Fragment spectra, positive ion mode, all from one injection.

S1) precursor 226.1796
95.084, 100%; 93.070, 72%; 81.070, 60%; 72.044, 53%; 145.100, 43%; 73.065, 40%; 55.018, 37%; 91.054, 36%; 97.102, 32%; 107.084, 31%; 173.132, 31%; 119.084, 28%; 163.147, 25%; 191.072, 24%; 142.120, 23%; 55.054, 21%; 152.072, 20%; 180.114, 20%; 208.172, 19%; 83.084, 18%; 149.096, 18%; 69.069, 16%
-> Ion C13H24NO2+, likely [M+H]+ of C13H23NO2; structure open. (p = 0.84). RT 114.9 min.
Fragment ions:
  55.018 = C3H3O+
  55.054 = C4H7+
  69.069 = C5H9+
  72.044 = C3H6NO+
  73.065 = C4H9O+
  81.070 = C6H9+
  91.054 = C7H7+
  93.070 = C7H9+
  95.084 = C7H11+
  97.102 = C7H13+
  145.100 = C11H13+ loss of C2H11NO2
  149.096 = C10H13O+ loss of C3H11NO
  163.147 = C12H19+ loss of CH5NO2
  173.132 = C13H17+ loss of 2 H2O + NH3

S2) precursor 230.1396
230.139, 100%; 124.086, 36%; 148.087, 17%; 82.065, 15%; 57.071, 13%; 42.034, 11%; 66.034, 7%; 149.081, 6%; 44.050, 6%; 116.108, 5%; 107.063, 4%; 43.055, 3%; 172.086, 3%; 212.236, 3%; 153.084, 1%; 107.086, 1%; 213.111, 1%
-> The ion is C12H16N5+. Class: Diazines. (p = 0.94). RT 114.5 min.
Fragment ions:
  42.034 = C2H4N+
  43.055 = C3H7+
  44.050 = C2H6N+
  57.071 = C4H9+
  66.034 = C4H4N+
  82.065 = C5H8N+
  124.086 = C6H10N3+
  148.087 = C8H10N3+ loss of C4H6N2
  149.081 = C7H9N4+ loss of C5H7N
  172.086 = C10H10N3+ loss of C2H6N2
  230.139 = C12H16N5+ (precursor)

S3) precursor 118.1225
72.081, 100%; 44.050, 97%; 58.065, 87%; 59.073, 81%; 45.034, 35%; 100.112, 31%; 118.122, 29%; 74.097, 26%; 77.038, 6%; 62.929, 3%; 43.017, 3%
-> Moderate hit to N,N-Diethylethanolamine, CCN(CC)CCO; C6H15NO as [M+H]+. The formula is firmer than the structure. Class: Organic nitrogen compounds > Organonitrogen compounds. RT 114.4 min.
Fragment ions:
  44.050 = C2H6N+ loss of C4H10O
  45.034 = C2H5O+ loss of C4H11N
  58.065 = C3H8N+ loss of C3H8O
  72.081 = C4H10N+ loss of C2H6O
  74.097 = C4H12N+ loss of C2H4O
  100.112 = C6H14N+ loss of H2O
  118.122 = C6H16NO+ (precursor)

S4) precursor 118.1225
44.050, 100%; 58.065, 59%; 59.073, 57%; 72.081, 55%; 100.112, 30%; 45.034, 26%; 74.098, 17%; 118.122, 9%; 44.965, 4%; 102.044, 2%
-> C6H15NO, seen as [M+H]+. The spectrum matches N,N-Diethylethanolamine, CCN(CC)CCO (MSI level 2). (Organonitrogen compounds). RT 114.9 min.
Fragment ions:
  44.050 = C2H6N+ loss of C4H10O
  45.034 = C2H5O+ loss of C4H11N
  58.065 = C3H8N+ loss of C3H8O
  72.081 = C4H10N+ loss of C2H6O
  100.112 = C6H14N+ loss of H2O
  118.122 = C6H16NO+ (precursor)

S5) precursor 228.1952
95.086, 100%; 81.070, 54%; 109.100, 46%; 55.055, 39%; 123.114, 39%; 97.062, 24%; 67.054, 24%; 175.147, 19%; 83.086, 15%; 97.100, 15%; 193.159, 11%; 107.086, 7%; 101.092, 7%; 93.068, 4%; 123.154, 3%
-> The ion is C13H26NO2+. (p = 1.00). RT 114.5 min.
Fragment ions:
  55.055 = C4H7+
  67.054 = C5H7+
  81.070 = C6H9+
  83.086 = C6H11+
  95.086 = C7H11+
  107.086 = C8H11+
  109.100 = C8H13+
  175.147 = C13H19+ loss of 2 H2O + NH3
  193.159 = C13H21O+ loss of H2O + NH3

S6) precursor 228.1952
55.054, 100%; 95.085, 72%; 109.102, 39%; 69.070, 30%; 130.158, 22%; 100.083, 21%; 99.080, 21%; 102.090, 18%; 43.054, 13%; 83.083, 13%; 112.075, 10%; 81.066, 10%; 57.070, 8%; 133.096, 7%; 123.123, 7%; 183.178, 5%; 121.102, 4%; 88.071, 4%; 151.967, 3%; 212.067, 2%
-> The ion is C13H26NO2+. (p = 1.00). RT 114.6 min.
Fragment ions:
  43.054 = C3H7+
  55.054 = C4H7+
  57.070 = C4H9+
  69.070 = C5H9+
  95.085 = C7H11+
  99.080 = C6H11O+
  102.090 = C5H12NO+
  109.102 = C8H13+
  112.075 = C6H10NO+
  121.102 = C9H13+
  130.158 = C8H20N+ loss of C5H6O2

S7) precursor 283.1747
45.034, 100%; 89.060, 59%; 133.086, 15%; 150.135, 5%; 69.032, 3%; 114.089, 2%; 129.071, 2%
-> Hexaethylene glycol, OCCOCCOCCOCCOCCOCCO or a close isomer (C12H26O7, [M+H]+). Class: Organooxygen compounds. (p = 0.94). RT 114.6 min.
Structure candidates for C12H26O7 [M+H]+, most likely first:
  Hexaethylene glycol, OCCOCCOCCOCCOCCOCCO, p=48%
  other, p=52%
Fragment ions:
  45.034 = C2H5O+
  89.060 = C4H9O2+
  133.086 = C6H13O3+

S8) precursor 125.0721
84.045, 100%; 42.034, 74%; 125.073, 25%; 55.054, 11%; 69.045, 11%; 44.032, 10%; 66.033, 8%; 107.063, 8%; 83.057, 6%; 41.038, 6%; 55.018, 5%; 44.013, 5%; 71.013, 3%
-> The ion is C6H9N2O+. (p = 0.91). RT 114.9 min.
Fragment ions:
  41.038 = C3H5+ loss of C3H4N2O
  42.034 = C2H4N+ loss of C4H5NO
  44.013 = CH2NO+ loss of C5H7N
  55.018 = C3H3O+ loss of C3H6N2
  55.054 = C4H7+ loss of C2H2N2O
  66.033 = C4H4N+ loss of C2H5NO
  69.045 = C3H5N2+ loss of C3H4O
  84.045 = C4H6NO+ loss of C2H3N

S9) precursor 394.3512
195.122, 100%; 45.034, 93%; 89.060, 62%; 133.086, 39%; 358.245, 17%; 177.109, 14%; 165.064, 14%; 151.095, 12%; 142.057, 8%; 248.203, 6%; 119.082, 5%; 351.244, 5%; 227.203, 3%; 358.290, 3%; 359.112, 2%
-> Ion C21H48NO5+, likely [M+NH4]+ of C21H44O5; structure open. Class: Organooxygen compounds. (p = 0.91). RT 115.0 min.
Structure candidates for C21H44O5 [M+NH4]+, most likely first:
  2-[2-[2-(2-tridecoxyethoxy)ethoxy]ethoxy]ethanol, CCCCCCCCCCCCCOCCOCCOCCOCCO, p=8%
  2-[2-[2-(2-tridecan-7-yloxyethoxy)ethoxy]ethoxy]ethanol, CCCCCCC(CCCCCC)OCCOCCOCCOCCO, p=6%
  CCCCCCCCCCCC(C)OCCOCCOCCOCCO (in silico), p=4%
  other, p=82%
Fragment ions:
  45.034 = C2H5O+
  195.122 = C8H19O5+

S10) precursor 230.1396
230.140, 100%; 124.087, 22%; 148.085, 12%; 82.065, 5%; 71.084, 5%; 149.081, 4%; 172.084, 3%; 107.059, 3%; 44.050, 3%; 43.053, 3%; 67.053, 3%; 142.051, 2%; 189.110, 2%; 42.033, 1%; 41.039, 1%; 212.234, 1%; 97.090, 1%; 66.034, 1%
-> The ion is C12H16N5+. Class: Diazines. (p = 0.94). RT 114.5 min.
Fragment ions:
  41.039 = C3H5+
  42.033 = C2H4N+
  43.053 = C3H7+
  44.050 = C2H6N+
  66.034 = C4H4N+
  67.053 = C5H7+
  71.084 = C5H11+
  82.065 = C5H8N+
  107.059 = C6H7N2+
  124.087 = C6H10N3+
  230.140 = C12H16N5+ (precursor)

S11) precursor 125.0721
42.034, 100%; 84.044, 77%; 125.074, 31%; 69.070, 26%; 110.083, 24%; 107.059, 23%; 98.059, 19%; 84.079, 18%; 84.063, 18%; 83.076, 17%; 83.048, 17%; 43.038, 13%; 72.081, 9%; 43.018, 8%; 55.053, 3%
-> The ion is C6H9N2O+. (p = 0.91). RT 114.7 min.
Fragment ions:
  42.034 = C2H4N+ loss of C4H5NO
  43.018 = C2H3O+ loss of C4H6N2
  69.070 = C5H9+ loss of CN2O
  83.048 = C5H7O+ loss of CH2N2
  84.044 = C4H6NO+ loss of C2H3N
  98.059 = C5H8NO+ loss of HCN
  107.059 = C6H7N2+ loss of H2O

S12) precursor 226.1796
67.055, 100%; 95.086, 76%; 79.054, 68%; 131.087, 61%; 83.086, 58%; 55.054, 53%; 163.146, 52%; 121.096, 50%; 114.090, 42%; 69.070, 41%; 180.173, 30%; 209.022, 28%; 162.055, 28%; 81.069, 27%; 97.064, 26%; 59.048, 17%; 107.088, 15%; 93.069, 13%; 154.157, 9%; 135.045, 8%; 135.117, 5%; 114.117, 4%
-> The ion is C13H24NO2+. (p = 1.00). RT 114.8 min.
Fragment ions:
  55.054 = C4H7+
  59.048 = C3H7O+
  67.055 = C5H7+
  69.070 = C5H9+
  79.054 = C6H7+
  81.069 = C6H9+
  83.086 = C6H11+
  93.069 = C7H9+
  95.086 = C7H11+
  97.064 = C6H9O+
  114.090 = C6H12NO+
  131.087 = C10H11+ loss of C3H13NO2
  135.117 = C10H15+ loss of C3H9NO2
  180.173 = C12H22N+ loss of CH2O2

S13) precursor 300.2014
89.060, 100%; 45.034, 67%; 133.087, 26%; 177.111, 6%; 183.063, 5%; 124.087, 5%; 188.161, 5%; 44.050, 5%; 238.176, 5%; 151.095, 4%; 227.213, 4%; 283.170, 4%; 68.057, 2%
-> The ion is C12H30NO7+. (p = 0.91). RT 114.2 min.
Fragment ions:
  45.034 = C2H5O+
  89.060 = C4H9O2+
  151.095 = C6H15O4+

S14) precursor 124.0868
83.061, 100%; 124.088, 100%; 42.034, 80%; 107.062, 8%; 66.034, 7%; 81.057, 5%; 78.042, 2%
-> The ion is C6H10N3+. (p = 1.00). RT 115.0 min.
Fragment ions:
  42.034 = C2H4N+ loss of C4H6N2
  66.034 = C4H4N+ loss of C2H6N2
  83.061 = C4H7N2+ loss of C2H3N
  124.088 = C6H10N3+ (precursor)

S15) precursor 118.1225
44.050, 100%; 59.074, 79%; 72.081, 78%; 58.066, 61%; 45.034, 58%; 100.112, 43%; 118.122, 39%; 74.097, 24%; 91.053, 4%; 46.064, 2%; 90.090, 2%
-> [M+H]+ of N,N-Diethylethanolamine (C6H15NO); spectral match. CCN(CC)CCO. Compound class: Organonitrogen compounds. RT 114.9 min.
Fragment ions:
  44.050 = C2H6N+ loss of C4H10O
  45.034 = C2H5O+ loss of C4H11N
  46.064 = C2H8N+ loss of C4H8O
  58.066 = C3H8N+ loss of C3H8O
  72.081 = C4H10N+ loss of C2H6O
  74.097 = C4H12N+ loss of C2H4O
  100.112 = C6H14N+ loss of H2O
  118.122 = C6H16NO+ (precursor)

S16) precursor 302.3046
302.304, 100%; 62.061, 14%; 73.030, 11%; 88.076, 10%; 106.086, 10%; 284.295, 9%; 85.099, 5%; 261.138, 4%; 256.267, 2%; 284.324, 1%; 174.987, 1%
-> Ion C18H40NO2+, likely [M+H]+ of C18H39NO2; structure open. (p = 0.91). RT 114.6 min.
Structure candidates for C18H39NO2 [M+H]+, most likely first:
  2,2'-(Tetradecylimino)diethanol, CCCCCCCCCCCCCCN(CCO)CCO, p=29%
  other, p=71%
Fragment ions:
  62.061 = C2H8NO+
  73.030 = C3H5O2+
  88.076 = C4H10NO+
  106.086 = C4H12NO2+
  284.295 = C18H38NO+ loss of H2O
  302.304 = C18H40NO2+ (precursor)

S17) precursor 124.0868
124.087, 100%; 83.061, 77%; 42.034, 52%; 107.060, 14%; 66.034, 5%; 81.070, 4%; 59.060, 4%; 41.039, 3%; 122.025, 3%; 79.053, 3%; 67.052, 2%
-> The ion is C6H10N3+. May be an in-source fragment. (p = 1.00). RT 114.5 min.
Fragment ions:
  41.039 = C3H5+ loss of C3H5N3
  42.034 = C2H4N+ loss of C4H6N2
  59.060 = C2H7N2+ loss of C4H3N
  66.034 = C4H4N+ loss of C2H6N2
  83.061 = C4H7N2+ loss of C2H3N
  107.060 = C6H7N2+ loss of NH3
  124.087 = C6H10N3+ (precursor)

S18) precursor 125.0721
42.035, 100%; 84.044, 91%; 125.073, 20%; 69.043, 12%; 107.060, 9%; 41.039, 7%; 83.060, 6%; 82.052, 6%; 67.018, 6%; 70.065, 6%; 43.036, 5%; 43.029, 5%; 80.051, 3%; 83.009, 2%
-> The ion is C6H9N2O+. (p = 0.91). RT 114.5 min.
Fragment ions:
  41.039 = C3H5+ loss of C3H4N2O
  42.035 = C2H4N+ loss of C4H5NO
  67.018 = C4H3O+ loss of C2H6N2
  70.065 = C4H8N+ loss of C2HNO
  83.060 = C4H7N2+ loss of C2H2O
  84.044 = C4H6NO+ loss of C2H3N
  107.060 = C6H7N2+ loss of H2O

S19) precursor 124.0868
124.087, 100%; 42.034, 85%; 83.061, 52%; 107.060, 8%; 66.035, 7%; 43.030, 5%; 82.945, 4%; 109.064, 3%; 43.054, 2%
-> The ion is C6H10N3+. (p = 0.98). RT 114.4 min.
Fragment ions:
  42.034 = C2H4N+ loss of C4H6N2
  66.035 = C4H4N+ loss of C2H6N2
  83.061 = C4H7N2+ loss of C2H3N
  107.060 = C6H7N2+ loss of NH3
  124.087 = C6H10N3+ (precursor)

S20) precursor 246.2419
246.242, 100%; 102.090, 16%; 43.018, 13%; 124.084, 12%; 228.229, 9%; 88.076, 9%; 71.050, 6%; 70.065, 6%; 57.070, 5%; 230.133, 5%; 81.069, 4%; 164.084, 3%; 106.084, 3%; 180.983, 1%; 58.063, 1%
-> The ion is C14H32NO2+. Class: Fatty Acyls. (p = 1.00). RT 114.6 min.
Fragment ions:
  43.018 = C2H3O+
  57.070 = C4H9+
  71.050 = C4H7O+
  81.069 = C6H9+
  246.242 = C14H32NO2+ (precursor)

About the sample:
Species: Homo sapiens
Mass spectrometer: 6545 Q-TOF LC/MS
This injection: dose: 10 uL injection
Dataset: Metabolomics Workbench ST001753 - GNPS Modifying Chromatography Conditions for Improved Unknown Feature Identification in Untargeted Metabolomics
